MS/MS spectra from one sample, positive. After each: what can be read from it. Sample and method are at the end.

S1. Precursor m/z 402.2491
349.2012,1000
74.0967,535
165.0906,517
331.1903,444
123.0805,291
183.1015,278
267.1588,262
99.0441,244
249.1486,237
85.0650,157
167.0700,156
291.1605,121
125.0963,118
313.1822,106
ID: The ion is C20H36NO7+. It comes off at 3.5 min.
Assigned peaks: 85.0650 C5H9O+ | 99.0441 C5H7O2+ | 123.0805 C8H11O+ | 125.0963 C8H13O+ | 165.0906 C10H13O2+ | 167.0700 C9H11O3+ | 183.1015 C10H15O3+ | 267.1588 C15H23O4+ | 331.1903 C20H27O4+ loss of H9NO3 | 349.2012 C20H29O5+ loss of 2 H2O + NH3

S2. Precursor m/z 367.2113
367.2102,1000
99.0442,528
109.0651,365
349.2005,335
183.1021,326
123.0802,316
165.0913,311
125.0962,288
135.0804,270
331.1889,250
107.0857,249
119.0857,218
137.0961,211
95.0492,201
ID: The ion is C20H31O6+. It comes off at 3.3 min.
Assigned peaks: 95.0492 C6H7O+ | 99.0442 C5H7O2+ | 107.0857 C8H11+ | 109.0651 C7H9O+ | 119.0857 C9H11+ | 123.0802 C8H11O+ | 125.0962 C8H13O+ | 135.0804 C9H11O+ | 137.0961 C9H13O+ | 165.0913 C10H13O2+ | 183.1021 C10H15O3+ | 349.2005 C20H29O5+ loss of H2O | 367.2102 C20H31O6+ precursor

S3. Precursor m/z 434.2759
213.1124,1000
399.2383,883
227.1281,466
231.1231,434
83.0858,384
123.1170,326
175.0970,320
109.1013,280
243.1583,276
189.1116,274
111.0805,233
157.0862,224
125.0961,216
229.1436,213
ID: Likely formula C21H36O8 ([M+NH4]+, ion C21H40NO8+). It comes off at 4.1 min.
Assigned peaks: 83.0858 C6H11+ | 109.1013 C8H13+ | 111.0805 C7H11O+ | 123.1170 C9H15+ | 125.0961 C8H13O+ | 157.0862 C8H13O3+ | 175.0970 C8H15O4+ | 189.1116 C9H17O4+ | 213.1124 C11H17O4+ | 227.1281 C12H19O4+ | 229.1436 C12H21O4+ | 231.1231 C11H19O5+ | 399.2383 C21H35O7+ loss of H2O + NH3

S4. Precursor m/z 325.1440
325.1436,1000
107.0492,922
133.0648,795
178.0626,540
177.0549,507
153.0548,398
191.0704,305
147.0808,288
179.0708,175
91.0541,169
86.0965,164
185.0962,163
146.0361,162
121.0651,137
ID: The ion is best explained as C20H21O4+. It comes off at 3.7 min.
Assigned peaks: 91.0541 C7H7+ | 107.0492 C7H7O+ | 121.0651 C8H9O+ | 133.0648 C9H9O+ | 146.0361 C9H6O2+• | 147.0808 C10H11O+ | 153.0548 C8H9O3+ | 177.0549 C10H9O3+ | 178.0626 C10H10O3+• | 179.0708 C10H11O3+ | 185.0962 C13H13O+ | 191.0704 C11H11O3+ | 325.1436 C20H21O4+ precursor

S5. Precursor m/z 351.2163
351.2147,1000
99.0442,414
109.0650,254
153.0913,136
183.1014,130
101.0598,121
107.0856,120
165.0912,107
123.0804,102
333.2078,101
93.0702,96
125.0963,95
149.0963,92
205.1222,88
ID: No confident match or formula. It comes off at 3.3 min.

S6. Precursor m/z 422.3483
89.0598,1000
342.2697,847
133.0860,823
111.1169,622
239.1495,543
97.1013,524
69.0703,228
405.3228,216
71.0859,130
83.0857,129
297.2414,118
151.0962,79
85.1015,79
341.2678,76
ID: Likely formula C22H44O6 ([M+NH4]+, ion C22H48NO6+). Class: Organooxygen compounds. It comes off at 4.7 min.
Chance of each structure for C22H44O6 [M+NH4]+: CCCCCCC=CCCCCOCCOCCOCCOCCOCCO (in silico) (0.14) | not listed (0.86)
Assigned peaks: 69.0703 C5H9+ | 71.0859 C5H11+ | 83.0857 C6H11+ | 85.1015 C6H13+ | 97.1013 C7H13+ | 111.1169 C8H15+ | 151.0962 C6H15O4+ | 239.1495 C10H23O6+

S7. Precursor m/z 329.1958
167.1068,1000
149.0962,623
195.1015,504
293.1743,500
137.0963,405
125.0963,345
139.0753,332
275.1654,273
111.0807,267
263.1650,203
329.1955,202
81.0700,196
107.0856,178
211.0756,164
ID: The ion is C17H29O6+. It comes off at 3.1 min.
Assigned peaks: 81.0700 C6H9+ | 107.0856 C8H11+ | 111.0807 C7H11O+ | 125.0963 C8H13O+ | 137.0963 C9H13O+ | 139.0753 C8H11O2+ | 149.0962 C10H13O+ | 167.1068 C10H15O2+ | 195.1015 C11H15O3+ | 263.1650 C16H23O3+ loss of CH6O3 | 275.1654 C17H23O3+ loss of 3 H2O | 293.1743 C17H25O4+ loss of 2 H2O | 329.1955 C17H29O6+ precursor

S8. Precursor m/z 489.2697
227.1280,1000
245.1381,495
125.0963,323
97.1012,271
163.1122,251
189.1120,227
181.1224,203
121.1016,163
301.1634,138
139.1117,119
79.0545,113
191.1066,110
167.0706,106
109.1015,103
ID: The ion is C24H41O10+. It comes off at 4.0 min.
Assigned peaks: 79.0545 C6H7+ | 97.1012 C7H13+ | 109.1015 C8H13+ | 121.1016 C9H13+ | 125.0963 C8H13O+ | 139.1117 C9H15O+ | 163.1122 C11H15O+ | 167.0706 C9H11O3+ | 181.1224 C11H17O2+ | 189.1120 C9H17O4+ | 191.1066 C12H15O2+ | 227.1280 C12H19O4+ | 245.1381 C12H21O5+

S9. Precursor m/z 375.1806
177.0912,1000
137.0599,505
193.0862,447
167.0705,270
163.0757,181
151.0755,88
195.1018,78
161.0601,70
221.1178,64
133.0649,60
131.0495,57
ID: The ion is C21H27O6+. It comes off at 2.8 min.
Assigned peaks: 131.0495 C9H7O+ | 133.0649 C9H9O+ | 137.0599 C8H9O2+ | 151.0755 C9H11O2+ | 161.0601 C10H9O2+ | 163.0757 C10H11O2+ | 167.0705 C9H11O3+ | 177.0912 C11H13O2+ | 193.0862 C11H13O3+ | 195.1018 C11H15O3+ | 221.1178 C13H17O3+

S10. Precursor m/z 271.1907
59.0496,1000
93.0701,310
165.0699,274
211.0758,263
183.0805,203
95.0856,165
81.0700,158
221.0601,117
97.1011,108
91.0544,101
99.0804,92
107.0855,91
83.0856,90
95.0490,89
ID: The ion is C15H27O4+. It comes off at 4.0 min.
Assigned peaks: 59.0496 C3H7O+ | 81.0700 C6H9+ | 83.0856 C6H11+ | 91.0544 C7H7+ | 93.0701 C7H9+ | 95.0490 C6H7O+ | 95.0856 C7H11+ | 97.1011 C7H13+ | 99.0804 C6H11O+ | 107.0855 C8H11+

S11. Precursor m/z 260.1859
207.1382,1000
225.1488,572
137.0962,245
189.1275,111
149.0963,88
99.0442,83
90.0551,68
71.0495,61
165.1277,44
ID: The ion is C13H26NO4+. It comes off at 2.9 min.
Assigned peaks: 71.0495 C4H7O+ | 99.0442 C5H7O2+ | 137.0962 C9H13O+ | 149.0963 C10H13O+ | 165.1277 C11H17O+ loss of C2H9NO3 | 189.1275 C13H17O+ loss of H9NO3 | 207.1382 C13H19O2+ loss of 2 H2O + NH3 | 225.1488 C13H21O3+ loss of H2O + NH3

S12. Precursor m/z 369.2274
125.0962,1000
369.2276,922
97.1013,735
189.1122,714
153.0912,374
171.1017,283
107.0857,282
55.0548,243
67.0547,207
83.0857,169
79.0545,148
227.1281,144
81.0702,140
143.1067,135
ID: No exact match. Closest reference: 2-[5-[2-[2-[5-(2-oxopropyl)oxolan-2-yl]propanoyloxy]butyl]oxolan-2-yl]propanoic acid, CCC(CC1CCC(C(C)C(=O)O)O1)OC(=O)C(C)C1CCC(CC(C)=O)O1 ([M+H-H2O]+ 381.2272), shifted by -12.0000 (-C). Ion formula C20H33O6+. The scaffold is a hypothesis. It comes off at 3.9 min.
Assigned peaks: 55.0548 C4H7+ | 67.0547 C5H7+ | 79.0545 C6H7+ | 81.0702 C6H9+ | 83.0857 C6H11+ | 97.1013 C7H13+ | 107.0857 C8H11+ | 125.0962 C8H13O+ | 153.0912 C9H13O2+ | 171.1017 C9H15O3+ | 189.1122 C9H17O4+ | 369.2276 C20H33O6+ precursor

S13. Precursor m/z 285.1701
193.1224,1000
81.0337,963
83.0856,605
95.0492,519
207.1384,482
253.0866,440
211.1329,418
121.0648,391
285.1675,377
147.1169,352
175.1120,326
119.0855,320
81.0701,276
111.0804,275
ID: The ion is C15H25O5+. It comes off at 3.8 min.
Assigned peaks: 81.0337 C5H5O+ | 81.0701 C6H9+ | 83.0856 C6H11+ | 95.0492 C6H7O+ | 111.0804 C7H11O+ | 119.0855 C9H11+ | 121.0648 C8H9O+ | 147.1169 C11H15+ | 175.1120 C12H15O+ | 193.1224 C12H17O2+ loss of C3H8O3 | 207.1384 C13H19O2+ loss of C2H6O3 | 211.1329 C12H19O3+ loss of C3H6O2 | 285.1675 C15H25O5+ precursor

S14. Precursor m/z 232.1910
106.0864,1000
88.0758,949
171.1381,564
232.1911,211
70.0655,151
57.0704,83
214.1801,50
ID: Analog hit: Lauryl diethanolamide | CCCCCCCCCCCC(=O)N(CCO)CCO | [M+H]+ | delta -56.0626 | -C4H8. Likely C12H25NO3, observed as [M+H]+. Likely change: C4H8 fewer (shorter chain). Treat the relationship as a lead only. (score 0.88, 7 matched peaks). It comes off at 3.4 min.
Assigned peaks: 57.0704 C4H9+ | 70.0655 C4H8N+ | 88.0758 C4H10NO+ | 106.0864 C4H12NO2+ | 171.1381 C10H19O2+ loss of C2H7NO | 214.1801 C12H24NO2+ loss of H2O | 232.1911 C12H26NO3+ precursor

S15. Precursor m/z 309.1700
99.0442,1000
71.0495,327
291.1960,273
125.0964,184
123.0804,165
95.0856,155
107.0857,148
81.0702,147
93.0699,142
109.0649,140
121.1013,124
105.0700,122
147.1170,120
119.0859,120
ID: The ion is C17H25O5+. It comes off at 3.9 min.
Assigned peaks: 71.0495 C4H7O+ | 81.0702 C6H9+ | 93.0699 C7H9+ | 95.0856 C7H11+ | 99.0442 C5H7O2+ | 105.0700 C8H9+ | 107.0857 C8H11+ | 109.0649 C7H9O+ | 119.0859 C9H11+ | 121.1013 C9H13+ | 123.0804 C8H11O+ | 125.0964 C8H13O+ | 147.1170 C11H15+

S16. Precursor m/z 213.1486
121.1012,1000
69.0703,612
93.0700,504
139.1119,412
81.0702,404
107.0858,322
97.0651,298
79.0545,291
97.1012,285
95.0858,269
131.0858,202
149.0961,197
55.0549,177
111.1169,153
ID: Level 3: related to the [M+H-H2O]+ ion of 10-Methoxy-10-oxodecanoic acid, COC(=O)CCCCCCCCC(=O)O, with +CH2 (+14.0157 Da). That gives C12H21O3+. Suggests one more CH2 (methylated form or homolog). The formula is firmer than the structure. It comes off at 4.3 min.
Assigned peaks: 55.0549 C4H7+ | 69.0703 C5H9+ | 79.0545 C6H7+ | 81.0702 C6H9+ | 93.0700 C7H9+ | 95.0858 C7H11+ | 97.0651 C6H9O+ | 97.1012 C7H13+ | 107.0858 C8H11+ | 111.1169 C8H15+ | 121.1012 C9H13+ loss of C3H8O3 | 131.0858 C10H11+ loss of C2H10O3 | 139.1119 C9H15O+ loss of C3H6O2 | 149.0961 C10H13O+ loss of C2H8O2

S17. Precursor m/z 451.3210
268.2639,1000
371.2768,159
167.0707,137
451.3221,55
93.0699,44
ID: No confident match or formula. It comes off at 4.6 min.

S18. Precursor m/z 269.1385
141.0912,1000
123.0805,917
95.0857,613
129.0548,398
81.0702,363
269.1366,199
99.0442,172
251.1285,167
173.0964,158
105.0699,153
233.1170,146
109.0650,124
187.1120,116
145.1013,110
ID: The ion is C14H21O5+. It comes off at 2.7 min.
Assigned peaks: 81.0702 C6H9+ | 95.0857 C7H11+ | 99.0442 C5H7O2+ | 105.0699 C8H9+ | 109.0650 C7H9O+ | 123.0805 C8H11O+ | 129.0548 C6H9O3+ | 141.0912 C8H13O2+ | 145.1013 C11H13+ | 173.0964 C12H13O+ loss of C2H8O4 | 187.1120 C13H15O+ loss of CH6O4 | 233.1170 C14H17O3+ loss of 2 H2O | 251.1285 C14H19O4+ loss of H2O | 269.1366 C14H21O5+ precursor

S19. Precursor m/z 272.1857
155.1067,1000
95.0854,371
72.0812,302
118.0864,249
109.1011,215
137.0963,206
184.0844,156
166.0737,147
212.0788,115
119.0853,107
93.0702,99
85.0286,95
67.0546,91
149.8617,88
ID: Likely formula C14H25NO4 ([M+H]+, ion C14H26NO4+). Class: Carboxylic acids and derivatives. It comes off at 3.8 min.
Assigned peaks: 67.0546 C5H7+ | 72.0812 C4H10N+ | 85.0286 C4H5O2+ | 93.0702 C7H9+ | 95.0854 C7H11+ | 109.1011 C8H13+ | 118.0864 C5H12NO2+ | 119.0853 C9H11+ | 137.0963 C9H13O+ | 155.1067 C9H15O2+

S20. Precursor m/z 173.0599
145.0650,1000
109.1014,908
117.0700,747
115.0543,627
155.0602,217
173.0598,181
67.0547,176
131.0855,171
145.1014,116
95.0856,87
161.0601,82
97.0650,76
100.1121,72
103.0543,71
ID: The ion is C11H9O2+. It comes off at 2.9 min.
Assigned peaks: 103.0543 C8H7+ loss of C3H2O2 | 115.0543 C9H7+ loss of C2H2O2 | 117.0700 C9H9+ loss of C2O2 | 145.0650 C10H9O+ loss of CO | 173.0598 C11H9O2+ precursor

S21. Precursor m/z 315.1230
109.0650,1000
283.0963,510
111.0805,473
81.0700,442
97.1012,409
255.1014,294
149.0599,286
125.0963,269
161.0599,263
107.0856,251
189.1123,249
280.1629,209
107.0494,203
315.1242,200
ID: The ion is C18H19O5+. It comes off at 3.2 min.
Assigned peaks: 81.0700 C6H9+ | 97.1012 C7H13+ | 107.0494 C7H7O+ | 107.0856 C8H11+ | 109.0650 C7H9O+ | 111.0805 C7H11O+ | 125.0963 C8H13O+ | 149.0599 C9H9O2+ | 161.0599 C10H9O2+ | 255.1014 C16H15O3+ loss of C2H4O2 | 283.0963 C17H15O4+ loss of CH4O | 315.1242 C18H19O5+ precursor

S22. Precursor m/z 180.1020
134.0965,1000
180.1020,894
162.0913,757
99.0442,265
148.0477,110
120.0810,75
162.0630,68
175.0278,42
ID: Likely formula C10H13NO2 ([M+H]+, ion C10H14NO2+). It comes off at 3.2 min.
Assigned peaks: 99.0442 C5H7O2+ loss of C5H7N | 120.0810 C8H10N+ loss of C2H4O2 | 134.0965 C9H12N+ loss of CH2O2 | 162.0913 C10H12NO+ loss of H2O | 180.1020 C10H14NO2+ precursor

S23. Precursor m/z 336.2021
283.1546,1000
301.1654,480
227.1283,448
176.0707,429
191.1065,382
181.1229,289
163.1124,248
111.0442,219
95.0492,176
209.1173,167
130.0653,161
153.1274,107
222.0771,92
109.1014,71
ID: The ion is C15H30NO7+. It comes off at 3.1 min.
Assigned peaks: 95.0492 C6H7O+ | 109.1014 C8H13+ | 111.0442 C6H7O2+ | 153.1274 C10H17O+ | 163.1124 C11H15O+ | 176.0707 C10H10NO2+ | 181.1229 C11H17O2+ | 191.1065 C12H15O2+ | 209.1173 C12H17O3+ | 227.1283 C12H19O4+ | 283.1546 C15H23O5+ loss of 2 H2O + NH3 | 301.1654 C15H25O6+ loss of H2O + NH3

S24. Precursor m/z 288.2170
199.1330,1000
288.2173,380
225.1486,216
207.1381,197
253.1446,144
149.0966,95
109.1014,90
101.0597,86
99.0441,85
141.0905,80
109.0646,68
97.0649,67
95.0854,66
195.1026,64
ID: The ion is C15H30NO4+. It comes off at 2.7 min.
Assigned peaks: 95.0854 C7H11+ | 97.0649 C6H9O+ | 99.0441 C5H7O2+ | 101.0597 C5H9O2+ | 109.0646 C7H9O+ | 109.1014 C8H13+ | 141.0905 C8H13O2+ | 149.0966 C10H13O+ | 199.1330 C11H19O3+ loss of C4H11NO | 207.1381 C13H19O2+ loss of C2H11NO2 | 225.1486 C13H21O3+ loss of C2H9NO | 288.2173 C15H30NO4+ precursor

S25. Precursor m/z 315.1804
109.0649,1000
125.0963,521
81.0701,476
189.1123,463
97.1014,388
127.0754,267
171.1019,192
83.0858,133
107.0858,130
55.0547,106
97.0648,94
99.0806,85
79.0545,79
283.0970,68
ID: The ion is C16H27O6+. It comes off at 4.0 min.
Assigned peaks: 55.0547 C4H7+ | 79.0545 C6H7+ | 81.0701 C6H9+ | 83.0858 C6H11+ | 97.0648 C6H9O+ | 97.1014 C7H13+ | 99.0806 C6H11O+ | 107.0858 C8H11+ | 109.0649 C7H9O+ | 125.0963 C8H13O+ | 127.0754 C7H11O2+ | 171.1019 C9H15O3+ | 189.1123 C9H17O4+

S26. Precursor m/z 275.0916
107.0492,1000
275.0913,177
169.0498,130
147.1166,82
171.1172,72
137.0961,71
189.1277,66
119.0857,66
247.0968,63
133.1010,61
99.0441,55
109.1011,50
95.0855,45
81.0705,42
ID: Likely formula C15H14O5 ([M+H]+, ion C15H15O5+). It comes off at 3.1 min.
Chance of each structure for C15H14O5 [M+H]+: phloretin, O=C(CCc1ccc(O)cc1)c1c(O)cc(O)cc1O (0.30) | not listed (0.70)
Assigned peaks: 81.0705 C6H9+ | 95.0855 C7H11+ | 99.0441 C5H7O2+ | 107.0492 C7H7O+ | 119.0857 C9H11+ | 169.0498 C8H9O4+ | 247.0968 C14H15O4+ loss of CO | 275.0913 C15H15O5+ precursor

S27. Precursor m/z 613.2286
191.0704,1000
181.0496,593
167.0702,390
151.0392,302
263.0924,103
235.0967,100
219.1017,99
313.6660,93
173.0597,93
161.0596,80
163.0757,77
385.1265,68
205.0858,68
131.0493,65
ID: Likely formula C32H36O12 ([M+H]+, ion C32H37O12+). Class: Furanoid lignans. It comes off at 3.8 min.
Assigned peaks: 131.0493 C9H7O+ | 151.0392 C8H7O3+ | 161.0596 C10H9O2+ | 163.0757 C10H11O2+ | 167.0702 C9H11O3+ | 173.0597 C11H9O2+ | 181.0496 C9H9O4+ | 191.0704 C11H11O3+ | 205.0858 C12H13O3+ | 219.1017 C13H15O3+ | 235.0967 C13H15O4+ | 263.0924 C14H15O5+

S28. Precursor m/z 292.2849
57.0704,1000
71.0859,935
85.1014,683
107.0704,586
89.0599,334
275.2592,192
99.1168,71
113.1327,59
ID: Likely formula C16H34O3 ([M+NH4]+, ion C16H38NO3+). Class: Organooxygen compounds. It comes off at 4.7 min.
Chance of each structure for C16H34O3 [M+NH4]+: 2-(2-dodecoxyethoxy)ethanol, CCCCCCCCCCCCOCCOCCO (0.44) | 2-[2-(10-methylundecoxy)ethoxy]ethanol, CC(C)CCCCCCCCCOCCOCCO (0.03) | not listed (0.53)
Assigned peaks: 57.0704 C4H9+ | 71.0859 C5H11+ | 85.1014 C6H13+ | 99.1168 C7H15+ | 107.0704 C4H11O3+ | 113.1327 C8H17+ | 275.2592 C16H35O3+ loss of NH3

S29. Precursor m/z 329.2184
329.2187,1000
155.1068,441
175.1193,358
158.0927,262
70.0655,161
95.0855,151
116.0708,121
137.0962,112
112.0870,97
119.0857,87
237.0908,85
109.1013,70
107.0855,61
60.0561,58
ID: Likely formula C15H28N4O4 ([M+H]+, ion C15H29N4O4+). Class: Carboxylic acids and derivatives. It comes off at 2.8 min.
Assigned peaks: 70.0655 C4H8N+ | 95.0855 C7H11+ | 107.0855 C8H11+ | 109.1013 C8H13+ | 112.0870 C5H10N3+ | 116.0708 C5H10NO2+ | 119.0857 C9H11+ | 137.0962 C9H13O+ | 155.1068 C9H15O2+ | 158.0927 C6H12N3O2+ | 175.1193 C6H15N4O2+ | 329.2187 C15H29N4O4+ precursor

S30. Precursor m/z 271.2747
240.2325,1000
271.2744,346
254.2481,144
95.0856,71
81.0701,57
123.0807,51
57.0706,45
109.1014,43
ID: Likely formula C16H34N2O ([M+H]+, ion C16H35N2O+). It comes off at 4.5 min.
Chance of each structure for C16H34N2O [M+H]+: N-[3-(methylamino)propyl]dodecanamide, CCCCCCCCCCCC(=O)NCCCNC (0.49) | not listed (0.51)
Assigned peaks: 57.0706 C4H9+ | 81.0701 C6H9+ | 95.0856 C7H11+ | 109.1014 C8H13+ | 123.0807 C8H11O+ | 240.2325 C15H30NO+ loss of CH5N | 254.2481 C16H32NO+ loss of NH3 | 271.2744 C16H35N2O+ precursor

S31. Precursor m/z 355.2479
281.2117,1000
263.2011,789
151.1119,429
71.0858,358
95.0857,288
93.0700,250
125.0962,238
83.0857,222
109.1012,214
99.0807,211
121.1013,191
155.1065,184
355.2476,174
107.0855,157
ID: Likely formula C20H34O5 ([M+H]+, ion C20H35O5+). It comes off at 4.5 min.
Assigned peaks: 71.0858 C5H11+ | 83.0857 C6H11+ | 93.0700 C7H9+ | 95.0857 C7H11+ | 99.0807 C6H11O+ | 107.0855 C8H11+ | 109.1012 C8H13+ | 121.1013 C9H13+ | 125.0962 C8H13O+ | 151.1119 C10H15O+ | 155.1065 C9H15O2+ | 263.2011 C17H27O2+ loss of C3H8O3 | 281.2117 C17H29O3+ loss of C3H6O2 | 355.2476 C20H35O5+ precursor

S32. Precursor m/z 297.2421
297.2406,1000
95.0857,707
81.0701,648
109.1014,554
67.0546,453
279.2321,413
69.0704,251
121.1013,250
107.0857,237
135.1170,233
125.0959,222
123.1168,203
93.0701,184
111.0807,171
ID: Level 3: C18H32O3 | [M+H]+ | FA 18:2;O or isomer. Only the carbons, unsaturation and extra oxygens of the chain are known. (fatty acid). It comes off at 4.7 min.
Assigned peaks: 67.0546 C5H7+ | 69.0704 C5H9+ | 81.0701 C6H9+ | 93.0701 C7H9+ | 95.0857 C7H11+ | 107.0857 C8H11+ | 109.1014 C8H13+ | 111.0807 C7H11O+ | 121.1013 C9H13+ | 123.1168 C9H15+ | 125.0959 C8H13O+ | 135.1170 C10H15+ | 279.2321 C18H31O2+ loss of H2O | 297.2406 C18H33O3+ precursor

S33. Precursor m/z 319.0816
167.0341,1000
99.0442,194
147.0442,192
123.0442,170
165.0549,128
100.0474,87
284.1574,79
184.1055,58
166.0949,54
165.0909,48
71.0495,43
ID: Likely formula C16H14O7 ([M+H]+, ion C16H15O7+). Class: Flavonoids. It comes off at 3.0 min.
Chance of each structure for C16H14O7 [M+H]+: O=Cc1c(O)cc(O)c2c1OC(c1ccc(O)c(O)c1)C(O)C2 (0.09) | O=Cc1c(O)cc2c(c1O)CC(O)C(c1ccc(O)c(O)c1)O2 (0.08) | not listed (0.83)
Assigned peaks: 71.0495 C4H7O+ | 99.0442 C5H7O2+ | 123.0442 C7H7O2+ | 147.0442 C9H7O2+ | 165.0549 C9H9O3+ | 167.0341 C8H7O4+

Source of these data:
Species: Homo sapiens
MS platform: Q Exactive
Material: skin swab
Study: Pharm vs Control Skin study
Accession: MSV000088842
